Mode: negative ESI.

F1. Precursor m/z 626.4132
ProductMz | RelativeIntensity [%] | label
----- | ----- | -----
98.0248 | 5 | C4H4NO2-
115.0514 | 9 | C4H7N2O2-
129.1034 | 5 | C6H13N2O-
141.0670 | 7 | C6H9N2O2-
193.1346 | 4 | C11H17N2O-
210.1613 | 5 | C11H20N3O-
228.1717 | 13 | C11H22N3O2-
285.1931 | 6 | C13H25N4O3-
309.1925 | 4 | 
309.2301 | 3 | 
327.2039 | 21 | C15H27N4O4-
341.2196 | 5 | C16H29N4O4-
484.2779 | 100 | C22H38N5O7- (loss of C9H18O)
498.2934 | 25 | C23H40N5O7- (loss of C8H16O)
580.3718 | 13 | C29H50N5O7- (loss of C2H6O)
626.4139 | 57 | precursor
Annotation: Ion formula C31H56N5O8-; adduct and structure open. (p = 0.97).

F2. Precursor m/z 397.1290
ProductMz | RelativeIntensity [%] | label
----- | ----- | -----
237.0559 | 15 | C15H9O3- (loss of C7H12O4)
251.0352 | 16 | 
255.0668 | 21 | C15H11O4- (loss of C7H10O3)
265.0510 | 11 | C16H9O4- (loss of C6H12O3)
266.0583 | 20 | C16H10O4-•
284.0689 | 39 | C16H12O5-•
298.0482 | 100 | C16H10O6-•
316.0587 | 49 | C16H12O7-•
328.0591 | 74 | C17H12O7-•
397.1298 | 14 | precursor
Annotation: Ion formula C22H21O7-; adduct and structure open. (p = 0.97).

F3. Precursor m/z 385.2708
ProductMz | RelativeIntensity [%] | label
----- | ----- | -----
116.0718 | 22 | C5H10NO2-
129.1034 | 31 | C6H13N2O-
173.0930 | 4 | C7H13N2O3-
185.1296 | 6 | C9H17N2O2-
215.1036 | 6 | C9H15N2O4- (loss of C11H22O)
229.1192 | 16 | C10H17N2O4- (loss of C10H20O)
385.2711 | 100 | precursor
Annotation: Ion formula C20H37N2O5-; adduct and structure open. (p = 1.00).

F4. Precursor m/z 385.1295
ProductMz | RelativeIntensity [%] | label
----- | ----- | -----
108.0216 | 11 | C6H4O2-•
116.0717 | 40 | 
124.0165 | 29 | C6H4O3-•
129.1033 | 54 | 
135.0088 | 12 | 
137.0242 | 17 | C7H5O3-
151.0035 | 48 | 
152.0110 | 10 | 
152.0478 | 27 | C8H8O3-•
153.0191 | 16 | C7H5O4-
163.0036 | 24 | 
171.1140 | 6 | 
173.0933 | 8 | 
178.0268 | 14 | C9H6O4-•
178.9983 | 13 | 
185.1295 | 14 | 
215.1039 | 14 | 
229.1191 | 33 | 
269.0460 | 11 | C15H9O5- (loss of C6H12O2)
270.0537 | 11 | C15H10O5-•
281.0458 | 16 | C16H9O5- (loss of C5H12O2)
285.0406 | 24 | C15H9O6- (loss of C6H12O)
286.0482 | 10 | 
298.0484 | 100 | C16H10O6-•
315.0507 | 8 | C16H11O7- (loss of C5H10)
316.0585 | 48 | C16H12O7-•
367.1194 | 16 | C21H19O6- (loss of H2O)
385.1302 | 60 | precursor
Annotation: Likely formula C21H22O7 ([M-H]-, ion C21H21O7-). (p = 0.98).

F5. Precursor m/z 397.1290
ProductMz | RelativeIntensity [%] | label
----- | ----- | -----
255.0663 | 9 | C15H11O4- (loss of C7H10O3)
266.0582 | 21 | C16H10O4-•
284.0688 | 79 | C16H12O5-•
298.0481 | 80 | C16H10O6-•
316.0584 | 55 | C16H12O7-•
328.0589 | 100 | C17H12O7-•
397.1288 | 79 | precursor
Annotation: Ion formula C22H21O7-; adduct and structure open. (p = 0.97).

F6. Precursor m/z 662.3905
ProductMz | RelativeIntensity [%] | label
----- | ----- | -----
73.0405 | 5 | C2H5N2O-
98.0247 | 8 | C4H4NO2-
113.0721 | 3 | 
115.0513 | 6 | C4H7N2O2-
129.1033 | 10 | C6H13N2O-
141.0669 | 13 | C6H9N2O2-
193.1346 | 5 | C11H17N2O-
210.1613 | 11 | C11H20N3O-
211.1451 | 5 | C11H19N2O2-
228.1717 | 14 | C11H22N3O2-
267.1826 | 4 | C13H23N4O2-
327.2042 | 6 | C15H27N4O4-
484.2778 | 100 | C22H38N5O7- (loss of C9H19ClO)
498.2936 | 12 | C23H40N5O7- (loss of C8H17ClO)
626.4139 | 16 | C31H56N5O8- (loss of HCl)
662.3903 | 6 | precursor
Annotation: Likely formula C31H57N5O8 ([M+Cl]-, ion C31H57ClN5O8-). (p = 0.94).
Possible structures for C31H57N5O8 [M+Cl]- (probability): CCCCCCC(C)C(O)CC(=O)NCC(=O)NC(C(=O)NC(CC(C)C)C(=O)NC(C)C(=O)NC(C)C(=O)OC)C(C)C (in silico) 0.15 | not listed 0.85

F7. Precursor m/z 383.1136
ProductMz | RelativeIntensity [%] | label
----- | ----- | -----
93.0345 | 1 | 
109.0295 | 5 | C6H5O2-
119.0142 | 2 | 
135.0089 | 3 | 
135.0453 | 2 | C8H7O2-
137.0244 | 25 | C7H5O3-
151.0401 | 8 | C8H7O3-
163.0038 | 36 | 
177.0195 | 4 | C9H5O4-
181.0141 | 2 | C8H5O5-
219.1029 | 11 | C13H15O3- (loss of C8H4O4)
240.0429 | 2 | 
241.0511 | 2 | C14H9O4- (loss of C7H10O3)
253.0515 | 2 | C15H9O4- (loss of C6H10O3)
257.0450 | 3 | C14H9O5- (loss of C7H10O2)
269.0456 | 9 | C15H9O5- (loss of C6H10O2)
285.0405 | 9 | C15H9O6- (loss of C6H10O)
297.0404 | 9 | C16H9O6- (loss of C5H10O)
314.0434 | 40 | C16H10O7-•
315.0510 | 3 | C16H11O7- (loss of C5H8)
339.1227 | 2 | 
353.1039 | 3 | C20H17O6- (loss of CH2O)
365.1031 | 11 | C21H17O6- (loss of H2O)
383.1138 | 100 | precursor
Annotation: Ion formula C21H19O7-; adduct and structure open. (p = 1.00).

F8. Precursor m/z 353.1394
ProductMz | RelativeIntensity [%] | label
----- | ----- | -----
237.0558 | 10 | C15H9O3- (loss of C6H12O2)
251.0352 | 10 | 
255.0662 | 11 | C15H11O4- (loss of C6H10O)
266.0581 | 12 | C16H10O4-•
284.0687 | 100 | C16H12O5-•
298.0479 | 12 | 
316.0586 | 24 | 
Annotation: Likely formula C21H22O5 ([M-H]-, ion C21H21O5-). (p = 0.99).

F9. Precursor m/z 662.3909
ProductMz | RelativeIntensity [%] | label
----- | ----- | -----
98.0249 | 4 | C4H4NO2-
115.0514 | 8 | C4H7N2O2-
129.1033 | 3 | 
141.0670 | 5 | C6H9N2O2-
193.1347 | 4 | 
210.1614 | 4 | C11H20N3O-
228.1718 | 9 | C11H22N3O2-
285.1933 | 6 | C13H25N4O3-
309.1926 | 5 | 
327.2041 | 15 | C15H27N4O4-
484.2783 | 91 | 
498.2937 | 10 | C23H40N5O7- (loss of C8H17ClO)
626.4140 | 26 | C31H56N5O8- (loss of HCl)
662.3911 | 100 | precursor
Annotation: Likely formula C31H57N5O8 ([M+Cl]-, ion C31H57ClN5O8-). Class: Polypeptides. (p = 0.95).
Possible structures for C31H57N5O8 [M+Cl]- (probability): CCCCCCC(C)C(O)CC(=O)NCC(=O)NC(C(=O)NC(CC(C)C)C(=O)NC(C)C(=O)NC(C)C(=O)OC)C(C)C (in silico) 0.15 | not listed 0.85

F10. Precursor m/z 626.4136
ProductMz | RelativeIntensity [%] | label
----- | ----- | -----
115.0514 | 7 | C4H7N2O2-
141.0670 | 4 | 
193.1349 | 4 | 
210.1616 | 4 | 
228.1720 | 10 | C11H22N3O2-
285.1934 | 6 | C13H25N4O3-
309.1932 | 5 | C15H25N4O3-
327.2041 | 21 | C15H27N4O4-
385.2458 | 3 | 
484.2784 | 100 | C22H38N5O7- (loss of C9H18O)
498.2938 | 14 | C23H40N5O7- (loss of C8H16O)
580.3724 | 30 | C29H50N5O7- (loss of C2H6O)
626.4146 | 84 | precursor
Annotation: Ion formula C31H56N5O8-; adduct and structure open. (p = 0.97).

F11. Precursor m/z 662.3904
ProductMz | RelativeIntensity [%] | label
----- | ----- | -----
73.0406 | 5 | C2H5N2O-
97.0408 | 3 | 
98.0248 | 9 | C4H4NO2-
113.0720 | 3 | 
115.0513 | 6 | C4H7N2O2-
115.0876 | 4 | 
129.1034 | 10 | C6H13N2O-
141.0669 | 13 | C6H9N2O2-
193.1345 | 4 | C11H17N2O-
210.1611 | 10 | C11H20N3O-
211.1452 | 4 | C11H19N2O2-
228.1715 | 13 | C11H22N3O2-
267.1825 | 4 | C13H23N4O2-
327.2039 | 6 | C15H27N4O4-
484.2778 | 100 | C22H38N5O7- (loss of C9H19ClO)
498.2938 | 9 | 
626.4140 | 18 | C31H56N5O8- (loss of HCl)
662.3912 | 7 | precursor
Annotation: Likely formula C31H57N5O8 ([M+Cl]-, ion C31H57ClN5O8-). (p = 0.94).
Possible structures for C31H57N5O8 [M+Cl]- (probability): CCCCCCC(C)C(O)CC(=O)NCC(=O)NC(C(=O)NC(CC(C)C)C(=O)NC(C)C(=O)NC(C)C(=O)OC)C(C)C (in silico) 0.15 | not listed 0.85

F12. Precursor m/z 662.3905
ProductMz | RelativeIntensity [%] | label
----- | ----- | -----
98.0248 | 4 | C4H4NO2-
115.0513 | 9 | C4H7N2O2-
129.1034 | 4 | 
141.0671 | 6 | C6H9N2O2-
193.1348 | 4 | C11H17N2O-
210.1611 | 5 | C11H20N3O-
228.1719 | 11 | C11H22N3O2-
285.1930 | 6 | C13H25N4O3-
309.1927 | 5 | 
327.2039 | 18 | C15H27N4O4-
484.2780 | 100 | C22H38N5O7- (loss of C9H19ClO)
498.2937 | 8 | C23H40N5O7- (loss of C8H17ClO)
626.4141 | 23 | C31H56N5O8- (loss of HCl)
662.3903 | 92 | precursor
Annotation: Likely formula C31H57N5O8 ([M+Cl]-, ion C31H57ClN5O8-). Class: Polypeptides. (p = 0.95).
Possible structures for C31H57N5O8 [M+Cl]- (probability): CCCCCCC(C)C(O)CC(=O)NCC(=O)NC(C(=O)NC(CC(C)C)C(=O)NC(C)C(=O)NC(C)C(=O)OC)C(C)C (in silico) 0.15 | not listed 0.85
